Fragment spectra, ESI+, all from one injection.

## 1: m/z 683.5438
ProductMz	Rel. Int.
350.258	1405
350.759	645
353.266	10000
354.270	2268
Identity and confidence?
Composition C38H76NaO8+; not identified further. Elutes at 8.0 min.

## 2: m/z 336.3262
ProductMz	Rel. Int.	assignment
69.071	2330
81.070	5698	C6H9+
83.086	4763	C6H11+
91.055	1597	C7H7+
93.070	2859	C7H9+
95.086	10000	C7H11+
97.065	2184	C6H9O+
97.101	3977	C7H13+
100.076	2285	C5H10NO+
105.070	1598	C8H9+
107.085	3259	C8H11+
109.101	8623	C8H13+
111.080	2307	C7H11O+
114.090	2101	C6H12NO+
119.085	2622	C9H11+
121.101	3806	C9H13+
123.116	3733	C9H15+
125.095	1776	C8H13O+
128.106	1527	C7H14NO+
133.101	3726	C10H13+
135.117	4224	C10H15+
137.132	2198	C10H17+
147.116	2717	C11H15+
149.132	2815	C11H17+
161.131	1866	C12H17+
163.147	1509	C12H19+
301.289	1532	C22H37+
319.299	4150	C22H39O+
Which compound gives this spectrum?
Ion C22H42NO+, likely [M+H]+ of C22H41NO; structure open. Elutes at 8.8 min.

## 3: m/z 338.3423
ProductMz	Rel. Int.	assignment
69.071	3777
81.070	3579	C6H9+
83.086	8633	C6H11+
86.060	2654	C4H8NO+
93.070	4509	C7H9+
95.085	6523	C7H11+
97.065	5112	C6H9O+
97.101	9062	C7H13+
100.076	7021	C5H10NO+
107.085	6216	C8H11+
109.101	5000	C8H13+
111.080	5840	C7H11O+
111.116	3560	C8H15+
114.091	7290	C6H12NO+
121.101	7686	C9H13+
123.117	2483	C9H15+
125.095	4761	C8H13O+
128.107	5278	C7H14NO+
135.116	10000	C10H15+
139.111	4209	C9H15O+
142.122	3691	C8H16NO+
149.132	7217	C11H17+
153.127	2734	C10H17O+
163.147	3269	C12H19+
296.331	3142	C20H42N+
303.304	3550	C22H39+
321.316	3513
338.341	7412	precursor
What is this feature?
Composition C22H44NO+; not identified further. Likely class: Fatty Acyls. Elutes at 9.2 min.

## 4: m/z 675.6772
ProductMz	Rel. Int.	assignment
97.101	417	C7H13+
111.117	383
114.091	384
128.106	396
135.116	481	C10H15+
142.122	376
149.132	429	C11H17+
156.138	334
170.154	308
226.216	307
303.304	1436	C22H39+
304.308	344
321.315	2646	C22H41O+
322.319	651
338.342	10000	C22H44NO+
339.345	2671
What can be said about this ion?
Composition C44H87N2O2+; not identified further. Likely class: Fatty Acyls. Elutes at 9.2 min.

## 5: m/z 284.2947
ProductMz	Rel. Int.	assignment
69.070	424	C5H9+
70.066	361
83.085	436	C6H11+
84.081	1713	C5H10N+
95.085	253	C7H11+
97.100	552	C7H13+
98.096	369	C6H12N+
115.966	205
116.969	376
117.957	253
126.127	260	C8H16N+
133.974	183
148.961	270
210.881	347
220.877	304
228.895	369
230.879	306
233.898	417
238.252	282	C16H32N+
238.881	265
239.877	224
246.908	292
252.268	207	C17H34N+
261.894	214
266.284	2147	C18H36N+
267.285	275
284.294	10000	precursor
Annotation?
Ion C18H38NO+, likely [M+H]+ of C18H37NO; structure open. Elutes at 9.4 min.

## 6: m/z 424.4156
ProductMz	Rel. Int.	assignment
144.138	1451	C8H18NO+
158.153	7871	C9H20NO+
159.155	646
172.171	383
228.230	319
242.248	10000	C15H32NO+
243.251	1503
256.263	1241	C16H34NO+
368.386	491	C24H50NO+
424.416	4629	precursor
Annotation?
Best formula C27H53NO2 as [M+H]+; not identified further. Elutes at 10.4 min.

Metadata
Organism or sample type: Mus musculus
Mass spectrometer: impact
Method: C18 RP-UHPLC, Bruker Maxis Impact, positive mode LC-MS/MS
